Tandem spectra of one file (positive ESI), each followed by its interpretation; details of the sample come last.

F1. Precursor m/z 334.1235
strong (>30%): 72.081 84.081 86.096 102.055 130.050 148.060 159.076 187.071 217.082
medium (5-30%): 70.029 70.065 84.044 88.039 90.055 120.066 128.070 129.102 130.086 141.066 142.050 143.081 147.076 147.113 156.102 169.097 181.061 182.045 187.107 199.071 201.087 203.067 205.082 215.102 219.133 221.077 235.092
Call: Likely formula C12H19N3O8 ([M+H]+, ion C12H20N3O8+). Estimated probability 0.97. RT 44 s.
Possible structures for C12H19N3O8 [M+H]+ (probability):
Asp-Ala-Glu, CC(NC(=O)C(N)CC(=O)O)C(=O)NC(CCC(=O)O)C(=O)O, p=50%
Ala-Asp-Glu, CC(N)C(=O)NC(CC(=O)O)C(=O)NC(CCC(=O)O)C(=O)O, p=4%
other, p=46%
Peak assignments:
70.029: C3H4NO+
70.065: C4H8N+
72.081: C4H10N+
84.044: C4H6NO+
84.081: C5H10N+
86.096: C5H12N+
88.039: C3H6NO2+
90.055: C3H8NO2+
102.055: C4H8NO2+
120.066: C4H10NO3+
128.070: C6H10NO2+
129.102: C6H13N2O+
130.050: C5H8NO3+
130.086: C6H12NO2+
141.066: C6H9N2O2+
142.050: C6H8NO3+
143.081: C6H11N2O2+
147.076: C5H11N2O3+
147.113: C6H15N2O2+
148.060: C5H10NO4+
156.102: C8H14NO2+
159.076: C6H11N2O3+
169.097: C8H13N2O2+
181.061: C8H9N2O3+
182.045: C8H8NO4+
187.071: C7H11N2O4+
187.107: C8H15N2O3+
199.071: C8H11N2O4+
201.087: C8H13N2O4+
203.067: C7H11N2O5+
205.082: C7H13N2O5+
215.102: C9H15N2O4+
217.082: C8H13N2O5+
219.133: C9H19N2O4+
221.077: C7H13N2O6+
235.092: C8H15N2O6+

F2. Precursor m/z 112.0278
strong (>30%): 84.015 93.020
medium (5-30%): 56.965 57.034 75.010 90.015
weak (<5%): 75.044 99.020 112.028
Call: Not annotated. RT 44 s.

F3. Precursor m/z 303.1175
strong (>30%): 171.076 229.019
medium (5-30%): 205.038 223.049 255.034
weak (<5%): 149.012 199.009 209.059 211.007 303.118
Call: Likely formula C12H18N2O7 ([M+H]+, ion C12H19N2O7+). Estimated probability 0.95. RT 55 s.
Possible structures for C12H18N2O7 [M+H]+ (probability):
O=c1[nH]c(=O)n(C2OC(CO)C(O)C2O)cc1CCCO, p=13%
Cc1cn(C2OC(CO)C(O)C2O)c(=O)n(CCO)c1=O (in silico), p=8%
other, p=79%
Peak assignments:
171.076: C7H11N2O3+
303.118: C12H19N2O7+ (precursor)

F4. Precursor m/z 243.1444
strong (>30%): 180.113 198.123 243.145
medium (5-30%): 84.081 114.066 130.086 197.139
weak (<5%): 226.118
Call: Likely formula C10H18N4O3 ([M+H]+, ion C10H19N4O3+). Estimated probability 0.98. RT 40 s.
Possible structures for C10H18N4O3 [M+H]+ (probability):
CC1NC(=NCCCCC(N)C(=O)O)NC1=O (in silico), p=11%
CC1N=C(N)N(CCCCC(N)C(=O)O)C1=O (in silico), p=3%
other, p=86%
Peak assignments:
84.081: C5H10N+
114.066: C4H8N3O+
130.086: C6H12NO2+
180.113: C9H14N3O+
197.139: C9H17N4O+
198.123: C9H16N3O2+
243.145: C10H19N4O3+ (precursor)

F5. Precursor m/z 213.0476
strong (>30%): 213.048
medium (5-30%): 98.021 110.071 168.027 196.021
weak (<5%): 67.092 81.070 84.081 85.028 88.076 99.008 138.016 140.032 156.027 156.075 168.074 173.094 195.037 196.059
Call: Likely formula C6H10N2O5 ([M+Na]+, ion C6H10N2NaO5+). Estimated probability 0.98. RT 39 s.
Possible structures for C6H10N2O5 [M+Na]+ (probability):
H-ASP(GLY-OH)-OH, NC(CC(=O)NCC(=O)O)C(=O)O, p=47%
NC(CC(=O)O)C(=O)NCC(=O)O, p=4%
other, p=49%
Peak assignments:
98.021: C2H5NNaO2+
138.016: C4H5NNaO3+
140.032: C4H7NNaO3+
156.027: C4H7NNaO4+
168.027: C5H7NNaO4+
195.037: C6H8N2NaO4+
196.021: C6H7NNaO5+
213.048: C6H10N2NaO5+ (precursor)

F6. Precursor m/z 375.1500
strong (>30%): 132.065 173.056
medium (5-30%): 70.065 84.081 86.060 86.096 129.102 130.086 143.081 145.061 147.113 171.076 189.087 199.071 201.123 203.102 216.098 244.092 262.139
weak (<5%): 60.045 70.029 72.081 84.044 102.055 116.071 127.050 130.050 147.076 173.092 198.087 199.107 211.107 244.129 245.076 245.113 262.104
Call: Likely formula C14H22N4O8 ([M+H]+, ion C14H23N4O8+). Estimated probability 0.98. RT 43 s.
Peak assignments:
70.065: C4H8N+
84.044: C4H6NO+
84.081: C5H10N+
86.060: C4H8NO+
86.096: C5H12N+
102.055: C4H8NO2+
129.102: C6H13N2O+
130.050: C5H8NO3+
130.086: C6H12NO2+
132.065: C5H10NO3+
143.081: C6H11N2O2+
145.061: C5H9N2O3+
147.113: C6H15N2O2+
171.076: C7H11N2O3+
173.056: C6H9N2O4+
189.087: C7H13N2O4+
199.071: C8H11N2O4+
199.107: C9H15N2O3+
201.123: C9H17N2O3+
203.102: C8H15N2O4+
216.098: C8H14N3O4+
244.092: C9H14N3O5+
262.104: C9H16N3O6+
262.139: C10H20N3O5+

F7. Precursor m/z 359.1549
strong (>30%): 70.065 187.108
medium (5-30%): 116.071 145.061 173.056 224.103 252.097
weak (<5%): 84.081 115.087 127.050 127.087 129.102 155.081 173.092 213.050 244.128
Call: Likely formula C14H22N4O7 ([M+H]+, ion C14H23N4O7+). Estimated probability 1.00. RT 46 s.
Possible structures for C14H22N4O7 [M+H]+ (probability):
CC(NC(=O)C1CCCN1C(=O)CNC(=O)C(N)CC(=O)O)C(=O)O (in silico), p=20%
other, p=80%
Peak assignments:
70.065: C4H8N+
116.071: C5H10NO2+
145.061: C5H9N2O3+
173.056: C6H9N2O4+
187.108: C8H15N2O3+
224.103: C10H14N3O3+
244.128: C10H18N3O4+
252.097: C11H14N3O4+

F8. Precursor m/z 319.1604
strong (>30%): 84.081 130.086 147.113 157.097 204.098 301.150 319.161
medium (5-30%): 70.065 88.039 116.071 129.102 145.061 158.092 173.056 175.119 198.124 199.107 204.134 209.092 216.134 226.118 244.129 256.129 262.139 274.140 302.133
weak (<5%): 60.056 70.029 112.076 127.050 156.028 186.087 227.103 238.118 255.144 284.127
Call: Likely formula C12H22N4O6 ([M+H]+, ion C12H23N4O6+). Class: Carboxylic acids and derivatives. Estimated probability 1.00. RT 38 s.
Peak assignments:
70.029: C3H4NO+
70.065: C4H8N+
84.081: C5H10N+
88.039: C3H6NO2+
112.076: C6H10NO+
116.071: C5H10NO2+
127.050: C5H7N2O2+
129.102: C6H13N2O+
130.086: C6H12NO2+
145.061: C5H9N2O3+
147.113: C6H15N2O2+
157.097: C7H13N2O2+
158.092: C6H12N3O2+
173.056: C6H9N2O4+
175.119: C6H15N4O2+
186.087: C7H12N3O3+
198.124: C9H16N3O2+
199.107: C9H15N2O3+
204.098: C7H14N3O4+
204.134: C8H18N3O3+
209.092: C10H13N2O3+
216.134: C9H18N3O3+
226.118: C10H16N3O3+
227.103: C10H15N2O4+
244.129: C10H18N3O4+
256.129: C11H18N3O4+
262.139: C10H20N3O5+
274.140: C11H20N3O5+
301.150: C12H21N4O5+
319.161: C12H23N4O6+ (precursor)

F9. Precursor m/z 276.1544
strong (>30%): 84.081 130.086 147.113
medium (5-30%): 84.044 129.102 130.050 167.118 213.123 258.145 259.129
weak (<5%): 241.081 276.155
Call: [M+H]+ of C11H21N3O5; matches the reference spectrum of NC(CCCCNC(=O)CCC(N)C(=O)O)C(=O)O. RT 40 s.
Peak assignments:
84.044: C4H6NO+
84.081: C5H10N+
129.102: C6H13N2O+
130.050: C5H8NO3+ (piece *C(=O)CCC(N)C(=O)O)
130.086: C6H12NO2+ (piece *CCCCC(N)C(=O)O)
147.113: C6H15N2O2+ (piece *NCCCCC(N)C(=O)O)
167.118: C9H15N2O+
213.123: C10H17N2O3+
258.145: C11H20N3O4+
259.129: C11H19N2O5+
276.155: C11H22N3O5+ (precursor)

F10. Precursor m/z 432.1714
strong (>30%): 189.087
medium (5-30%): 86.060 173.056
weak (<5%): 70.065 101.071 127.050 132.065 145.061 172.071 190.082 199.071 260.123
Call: Likely formula C16H25N5O9 ([M+H]+, ion C16H26N5O9+). Estimated probability 0.96. RT 42 s.
Peak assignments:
86.060: C4H8NO+
101.071: C4H9N2O+
145.061: C5H9N2O3+
173.056: C6H9N2O4+
189.087: C7H13N2O4+
190.082: C6H12N3O4+

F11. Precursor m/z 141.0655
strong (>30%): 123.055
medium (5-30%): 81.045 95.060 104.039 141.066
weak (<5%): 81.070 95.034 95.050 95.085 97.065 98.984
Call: Ion formula C6H9N2O2+; adduct and structure open. Estimated probability 1.00. RT 43 s.
Peak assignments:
81.045: C4H5N2+
95.060: C5H7N2+
123.055: C6H7N2O+
141.066: C6H9N2O2+ (precursor)

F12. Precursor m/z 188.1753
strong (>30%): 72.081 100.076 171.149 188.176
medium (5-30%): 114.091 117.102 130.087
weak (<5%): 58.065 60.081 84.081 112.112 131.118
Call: C9H21N3O, seen as [M+H]+; assigned to N8-Acetylspermidine, CC(=O)NCCCCNCCCN. Estimated probability 0.94. RT 38 s.
Possible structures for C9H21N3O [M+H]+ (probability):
N8-Acetylspermidine, CC(=O)NCCCCNCCCN, p=94%
other, p=6%
Peak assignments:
58.065: C3H8N+
72.081: C4H10N+
84.081: C5H10N+
100.076: C5H10NO+ (piece *CCCNC(C)=O)
112.112: C7H14N+
114.091: C6H12NO+ (piece *CCCCNC(C)=O)
117.102: C5H13N2O+
131.118: C6H15N2O+ (piece *NCCCCNC(C)=O)
171.149: C9H19N2O+
188.176: C9H22N3O+ (precursor)

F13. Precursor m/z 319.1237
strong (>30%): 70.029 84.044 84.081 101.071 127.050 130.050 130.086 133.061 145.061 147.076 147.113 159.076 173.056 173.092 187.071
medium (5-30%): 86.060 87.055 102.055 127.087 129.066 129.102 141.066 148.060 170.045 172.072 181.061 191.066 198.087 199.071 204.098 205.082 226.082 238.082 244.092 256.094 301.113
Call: Likely formula C11H18N4O7 ([M+H]+, ion C11H19N4O7+). Estimated probability 0.99. RT 41 s.
Peak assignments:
70.029: C3H4NO+
84.044: C4H6NO+
84.081: C5H10N+
86.060: C4H8NO+
87.055: C3H7N2O+
101.071: C4H9N2O+
102.055: C4H8NO2+
127.050: C5H7N2O2+
127.087: C6H11N2O+
129.066: C5H9N2O2+
129.102: C6H13N2O+
130.050: C5H8NO3+
130.086: C6H12NO2+
133.061: C4H9N2O3+
141.066: C6H9N2O2+
145.061: C5H9N2O3+
147.076: C5H11N2O3+
147.113: C6H15N2O2+
148.060: C5H10NO4+
159.076: C6H11N2O3+
170.045: C7H8NO4+
172.072: C6H10N3O3+
173.056: C6H9N2O4+
173.092: C7H13N2O3+
181.061: C8H9N2O3+
187.071: C7H11N2O4+
191.066: C6H11N2O5+
198.087: C8H12N3O3+
199.071: C8H11N2O4+
204.098: C7H14N3O4+
205.082: C7H13N2O5+
226.082: C9H12N3O4+
238.082: C10H12N3O4+
244.092: C9H14N3O5+
256.094: C10H14N3O5+
301.113: C11H17N4O6+

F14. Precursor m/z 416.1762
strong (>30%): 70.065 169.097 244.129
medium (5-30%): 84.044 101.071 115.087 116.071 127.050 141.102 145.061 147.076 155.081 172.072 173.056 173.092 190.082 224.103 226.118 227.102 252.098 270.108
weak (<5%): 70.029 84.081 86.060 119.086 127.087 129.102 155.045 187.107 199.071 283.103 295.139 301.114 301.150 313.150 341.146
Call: Likely formula C16H25N5O8 ([M+H]+, ion C16H26N5O8+). Estimated probability 0.99. RT 46 s.
Possible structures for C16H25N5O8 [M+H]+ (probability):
CC(NC(=O)C1CCCN1C(=O)CNC(=O)C(N)CC(=O)O)C(=O)NCC(=O)O (in silico), p=17%
other, p=83%
Peak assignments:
70.065: C4H8N+
84.044: C4H6NO+
101.071: C4H9N2O+
115.087: C5H11N2O+
116.071: C5H10NO2+
127.050: C5H7N2O2+
129.102: C6H13N2O+
141.102: C7H13N2O+
145.061: C5H9N2O3+
147.076: C5H11N2O3+
155.045: C6H7N2O3+
155.081: C7H11N2O2+
169.097: C8H13N2O2+
172.072: C6H10N3O3+
173.056: C6H9N2O4+
173.092: C7H13N2O3+
190.082: C6H12N3O4+
224.103: C10H14N3O3+
226.118: C10H16N3O3+
227.102: C10H15N2O4+
244.129: C10H18N3O4+
252.098: C11H14N3O4+
270.108: C11H16N3O5+
313.150: C13H21N4O5+

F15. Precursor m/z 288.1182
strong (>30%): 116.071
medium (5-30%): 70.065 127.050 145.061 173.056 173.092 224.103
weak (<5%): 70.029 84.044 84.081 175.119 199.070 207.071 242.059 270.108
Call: Likely formula C11H17N3O6 ([M+H]+, ion C11H18N3O6+). Estimated probability 0.99. RT 45 s.
Possible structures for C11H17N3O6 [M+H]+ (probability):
Asp-Gly-Pro, NC(CC(=O)O)C(=O)NCC(=O)N1CCCC1C(=O)O, p=27%
NC(CC(=O)NCC(=O)N1CCCC1C(=O)O)C(=O)O (in silico), p=9%
other, p=64%
Peak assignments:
70.065: C4H8N+
116.071: C5H10NO2+
127.050: C5H7N2O2+
145.061: C5H9N2O3+
173.056: C6H9N2O4+
173.092: C7H13N2O3+
224.103: C10H14N3O3+

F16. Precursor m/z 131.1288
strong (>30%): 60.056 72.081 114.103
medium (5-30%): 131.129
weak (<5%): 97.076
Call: C5H14N4, seen as [M+H]+; assigned to Agmatine, N=C(N)NCCCCN. Estimated probability 0.95. RT 36 s.
Possible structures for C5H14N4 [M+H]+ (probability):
Agmatine, N=C(N)NCCCCN, p=95%
other, p=5%
Peak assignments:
72.081: C4H10N+ (piece *CCCCN)
114.103: C5H12N3+
131.129: C5H15N4+ (precursor)

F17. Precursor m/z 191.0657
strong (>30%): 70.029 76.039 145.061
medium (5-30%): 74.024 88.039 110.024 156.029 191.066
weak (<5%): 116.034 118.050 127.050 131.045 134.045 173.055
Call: Ion formula C6H11N2O5+; adduct and structure open. Estimated probability 1.00. Co-elutes with F13, which gives this ion as a fragment: possibly formed in the source. RT 39 s.
Peak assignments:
70.029: C3H4NO+
74.024: C2H4NO2+
76.039: C2H6NO2+
88.039: C3H6NO2+
110.024: C5H4NO2+
127.050: C5H7N2O2+
145.061: C5H9N2O3+
156.029: C6H6NO4+
191.066: C6H11N2O5+ (precursor)

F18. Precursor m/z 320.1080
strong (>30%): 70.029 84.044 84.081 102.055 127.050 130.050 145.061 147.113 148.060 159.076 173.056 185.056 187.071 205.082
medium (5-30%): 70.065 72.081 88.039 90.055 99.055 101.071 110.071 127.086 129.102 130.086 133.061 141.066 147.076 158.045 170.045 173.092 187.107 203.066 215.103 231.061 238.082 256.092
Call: Likely formula C11H17N3O8 ([M+H]+, ion C11H18N3O8+). Estimated probability 0.94. RT 43 s.
Possible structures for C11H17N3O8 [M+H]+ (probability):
Asp-Gly-Glu, NC(CC(=O)O)C(=O)NCC(=O)NC(CCC(=O)O)C(=O)O, p=26%
NC(CC(=O)NCC(=O)NC(CCC(=O)O)C(=O)O)C(=O)O (in silico), p=4%
other, p=70%
Peak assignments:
70.029: C3H4NO+
70.065: C4H8N+
72.081: C4H10N+
84.044: C4H6NO+
84.081: C5H10N+
88.039: C3H6NO2+
90.055: C3H8NO2+
99.055: C4H7N2O+
101.071: C4H9N2O+
102.055: C4H8NO2+
110.071: C5H8N3+
127.050: C5H7N2O2+
127.086: C6H11N2O+
129.102: C6H13N2O+
130.050: C5H8NO3+
130.086: C6H12NO2+
133.061: C4H9N2O3+
141.066: C6H9N2O2+
145.061: C5H9N2O3+
147.076: C5H11N2O3+
147.113: C6H15N2O2+
148.060: C5H10NO4+
158.045: C6H8NO4+
159.076: C6H11N2O3+
170.045: C7H8NO4+
173.056: C6H9N2O4+
173.092: C7H13N2O3+
185.056: C7H9N2O4+
187.071: C7H11N2O4+
187.107: C8H15N2O3+
203.066: C7H11N2O5+
205.082: C7H13N2O5+
215.103: C9H15N2O4+
231.061: C8H11N2O6+
238.082: C10H12N3O4+
256.092: C10H14N3O5+

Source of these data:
Organism: Ursus thibetanus
Mass spectrometer: Q Exactive
Method: LC-MS/MS, Q Exactive, DDA
Extract: 50% methanol
Material: feces
Data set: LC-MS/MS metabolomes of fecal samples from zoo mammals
Tags: Feces
